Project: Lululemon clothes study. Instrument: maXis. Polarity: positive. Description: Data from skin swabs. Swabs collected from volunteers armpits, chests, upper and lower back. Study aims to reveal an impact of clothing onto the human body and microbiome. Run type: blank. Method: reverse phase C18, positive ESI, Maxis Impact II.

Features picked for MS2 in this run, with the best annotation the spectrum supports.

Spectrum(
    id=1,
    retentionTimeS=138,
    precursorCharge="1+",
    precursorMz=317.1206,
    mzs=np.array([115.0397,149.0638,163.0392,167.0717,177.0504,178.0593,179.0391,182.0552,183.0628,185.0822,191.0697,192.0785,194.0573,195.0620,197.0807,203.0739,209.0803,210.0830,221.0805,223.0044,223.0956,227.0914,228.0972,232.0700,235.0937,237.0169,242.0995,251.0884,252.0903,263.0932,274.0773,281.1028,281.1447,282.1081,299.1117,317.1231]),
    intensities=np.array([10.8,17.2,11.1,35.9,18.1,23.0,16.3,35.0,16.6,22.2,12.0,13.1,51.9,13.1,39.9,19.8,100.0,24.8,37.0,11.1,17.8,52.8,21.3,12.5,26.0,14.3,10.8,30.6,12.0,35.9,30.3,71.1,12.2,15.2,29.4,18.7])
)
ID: Composition C14H21O8+; not identified further. Possibly formed in the source. Estimated probability 1.00.
Peak formulas, by exact mass: 317.1231 = C14H21O8+ precursor; 299.1117 = C14H19O7+ (loss of H2O); 281.1028 = C14H17O6+ (loss of 2 H2O); 263.0932 = C14H15O5+ (loss of 3 H2O); 227.0914 = C11H15O5+ (loss of C3H6O3); 223.0956 = C12H15O4+ (loss of C2H6O4); 221.0805 = C12H13O4+ (loss of C2H8O4); 209.0803 = C11H13O4+ (loss of C3H8O4); 197.0807 = C10H13O4+ (loss of C4H8O4); 191.0697 = C11H11O3+ (loss of C3H10O5); 185.0822 = C9H13O4+ (loss of C5H8O4); 167.0717 = C9H11O3+ (loss of C5H10O5); 163.0392 = C9H7O3+ (loss of C5H14O5); 115.0397 = C5H7O3+

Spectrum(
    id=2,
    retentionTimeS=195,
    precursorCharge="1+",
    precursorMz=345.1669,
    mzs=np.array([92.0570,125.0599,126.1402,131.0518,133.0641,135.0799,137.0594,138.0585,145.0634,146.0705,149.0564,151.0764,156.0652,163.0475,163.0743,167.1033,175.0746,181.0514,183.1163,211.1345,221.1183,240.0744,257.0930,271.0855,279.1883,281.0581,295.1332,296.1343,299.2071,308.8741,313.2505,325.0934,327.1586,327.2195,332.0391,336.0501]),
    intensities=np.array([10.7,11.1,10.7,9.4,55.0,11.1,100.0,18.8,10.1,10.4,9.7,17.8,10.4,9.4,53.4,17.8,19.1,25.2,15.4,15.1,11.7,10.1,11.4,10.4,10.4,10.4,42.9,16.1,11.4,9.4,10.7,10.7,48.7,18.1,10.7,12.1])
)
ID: Composition C20H25O5+; not identified further. Estimated probability 1.00.
Candidates, with the chance of each: Secoisolariciresinol, COc1cc(CC(CO)C(CO)Cc2ccc(O)c(OC)c2)ccc1O as [M+H-H2O]+: 30%; 3,4-Divanillyltetrahydrofuran, COc1cc(CC2COCC2Cc2ccc(O)c(OC)c2)ccc1O as [M+H]+: 14%; something else: 56%
Peak formulas, by exact mass: 327.1586 = C20H23O4+ (loss of H2O); 295.1332 = C19H19O3+ (loss of CH6O2); 221.1183 = C13H17O3+ (loss of C7H8O2); 211.1345 = C12H19O3+ (loss of C8H6O2); 183.1163 = C14H15+ (loss of C6H10O5); 181.0514 = C9H9O4+ (loss of C11H16O); 175.0746 = C11H11O2+ (loss of C9H14O3); 163.0743 = C10H11O2+ (loss of C10H14O3); 151.0764 = C9H11O2+ (loss of C11H14O3); 145.0634 = C10H9O+; 137.0594 = C8H9O2+; 135.0799 = C9H11O+; 133.0641 = C9H9O+; 125.0599 = C7H9O2+

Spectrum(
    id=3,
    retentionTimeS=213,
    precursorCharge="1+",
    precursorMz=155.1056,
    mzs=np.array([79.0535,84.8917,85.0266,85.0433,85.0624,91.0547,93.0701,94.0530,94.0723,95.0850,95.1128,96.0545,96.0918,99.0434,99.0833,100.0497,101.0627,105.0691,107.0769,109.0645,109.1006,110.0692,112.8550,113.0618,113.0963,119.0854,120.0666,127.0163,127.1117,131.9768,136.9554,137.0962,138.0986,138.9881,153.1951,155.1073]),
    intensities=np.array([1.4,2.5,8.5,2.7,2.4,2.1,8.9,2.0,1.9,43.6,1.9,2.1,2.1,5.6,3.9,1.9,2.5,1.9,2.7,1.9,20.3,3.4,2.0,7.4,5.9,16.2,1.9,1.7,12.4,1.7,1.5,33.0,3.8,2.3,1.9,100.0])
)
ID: Composition C9H15O2+; not identified further. Likely class: Lactones. Estimated probability 1.00.
Peak formulas, by exact mass: 155.1073 = C9H15O2+ precursor; 137.0962 = C9H13O+ (loss of H2O); 127.1117 = C8H15O+ (loss of CO); 119.0854 = C9H11+ (loss of 2 H2O); 113.0963 = C7H13O+ (loss of C2H2O); 109.1006 = C8H13+ (loss of CH2O2); 109.0645 = C7H9O+ (loss of C2H6O); 105.0691 = C8H9+ (loss of CH6O2); 99.0434 = C5H7O2+ (loss of C4H8); 95.0850 = C7H11+ (loss of C2H4O2); 93.0701 = C7H9+ (loss of C2H6O2); 91.0547 = C7H7+ (loss of C2H8O2); 85.0266 = C4H5O2+ (loss of C5H10)

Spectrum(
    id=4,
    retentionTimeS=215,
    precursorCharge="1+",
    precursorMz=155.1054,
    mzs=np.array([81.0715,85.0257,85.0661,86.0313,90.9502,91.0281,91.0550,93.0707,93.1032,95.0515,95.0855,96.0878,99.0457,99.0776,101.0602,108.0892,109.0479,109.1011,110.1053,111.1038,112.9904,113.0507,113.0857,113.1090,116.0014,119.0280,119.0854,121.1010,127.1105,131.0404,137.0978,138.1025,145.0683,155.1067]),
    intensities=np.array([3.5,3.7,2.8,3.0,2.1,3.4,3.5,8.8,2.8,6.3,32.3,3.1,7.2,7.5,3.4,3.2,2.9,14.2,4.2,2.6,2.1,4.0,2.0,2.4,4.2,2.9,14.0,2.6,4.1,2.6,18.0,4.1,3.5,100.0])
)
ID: C9H15O2+; most likely C9H14O2 as [M+H]+. No structure assigned. Likely class: Lactones. Estimated probability 0.94.
Candidates for C9H14O2 [M+H]+, with the chance of each: Octahydrocoumarin, trans-(-)-, O=C1CCC2CCCCC2O1: 33%; 5-pent-1-enyloxolan-2-one, CCCC=CC1CCC(=O)O1: 18%; 5-(3-methylbut-1-enyl)oxolan-2-one, CC(C)C=CC1CCC(=O)O1: 5%; 5-(2,2-dimethylcyclopropyl)oxolan-2-one, CC1(C)CC1C1CCC(=O)O1: 3%; something else: 41%
Peak formulas, by exact mass: 155.1067 = C9H15O2+ precursor; 137.0978 = C9H13O+ (loss of H2O); 127.1105 = C8H15O+ (loss of CO); 119.0854 = C9H11+ (loss of 2 H2O); 109.1011 = C8H13+ (loss of CH2O2); 101.0602 = C5H9O2+ (loss of C4H6); 99.0457 = C5H7O2+ (loss of C4H8); 95.0855 = C7H11+ (loss of C2H4O2); 93.0707 = C7H9+ (loss of C2H6O2); 91.0550 = C7H7+ (loss of C2H8O2); 85.0661 = C5H9O+ (loss of C4H6O); 81.0715 = C6H9+ (loss of C3H6O2)

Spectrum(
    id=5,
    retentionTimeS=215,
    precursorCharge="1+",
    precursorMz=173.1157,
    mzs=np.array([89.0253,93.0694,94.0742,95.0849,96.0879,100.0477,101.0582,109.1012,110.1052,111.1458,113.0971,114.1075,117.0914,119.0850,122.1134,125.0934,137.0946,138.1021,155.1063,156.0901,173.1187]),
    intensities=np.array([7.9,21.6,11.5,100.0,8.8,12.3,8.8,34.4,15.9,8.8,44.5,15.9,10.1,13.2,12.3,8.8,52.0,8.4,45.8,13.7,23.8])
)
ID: Composition C9H17O3+; not identified further. Estimated probability 1.00.
Peak formulas, by exact mass: 173.1187 = C9H17O3+ precursor; 155.1063 = C9H15O2+ (loss of H2O); 137.0946 = C9H13O+ (loss of 2 H2O); 119.0850 = C9H11+ (loss of 3 H2O); 117.0914 = C6H13O2+ (loss of C3H4O); 113.0971 = C7H13O+ (loss of C2H4O2); 109.1012 = C8H13+ (loss of CH2O2 + H2O); 101.0582 = C5H9O2+ (loss of C4H8O); 95.0849 = C7H11+ (loss of C2H6O3); 93.0694 = C7H9+ (loss of C2H8O3); 89.0253 = C3H5O3+ (loss of C6H12)

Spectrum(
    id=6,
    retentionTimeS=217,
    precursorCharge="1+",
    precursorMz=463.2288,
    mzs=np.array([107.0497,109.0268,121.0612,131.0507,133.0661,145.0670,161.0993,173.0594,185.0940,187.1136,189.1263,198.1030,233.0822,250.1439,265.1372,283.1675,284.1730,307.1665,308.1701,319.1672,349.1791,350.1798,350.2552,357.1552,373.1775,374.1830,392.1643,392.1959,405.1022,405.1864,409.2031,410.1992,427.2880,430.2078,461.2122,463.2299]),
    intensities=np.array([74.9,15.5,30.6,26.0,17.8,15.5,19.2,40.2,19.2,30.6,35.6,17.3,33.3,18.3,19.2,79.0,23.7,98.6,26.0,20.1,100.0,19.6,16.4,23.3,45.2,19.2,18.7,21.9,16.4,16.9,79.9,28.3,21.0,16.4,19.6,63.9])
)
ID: C25H35O8+; most likely C25H34O8 as [M+H]+. No structure assigned. Estimated probability 0.91.
Candidates for C25H34O8 [M+H]+, with the chance of each: OCC1OC(OC(CCCCc2ccc(O)cc2)CCc2ccc(O)cc2)C(O)C(O)C1O: 10%; something else: 90%
Peak formulas, by exact mass: 463.2299 = C25H35O8+ precursor; 409.2031 = C25H29O5+ (loss of 3 H2O); 405.1864 = C22H29O7+ (loss of C3H6O); 373.1775 = C25H25O3+ (loss of H10O5); 357.1552 = C17H25O8+ (loss of C8H10); 349.1791 = C23H25O3+ (loss of C2H10O5); 319.1672 = C22H23O2+ (loss of C3H12O6); 283.1675 = C19H23O2+ (loss of C6H12O6); 233.0822 = C13H13O4+; 189.1263 = C13H17O+; 187.1136 = C13H15O+; 185.0940 = C13H13O+; 173.0594 = C11H9O2+; 133.0661 = C9H9O+; 131.0507 = C9H7O+; 109.0268 = C6H5O2+; 107.0497 = C7H7O+
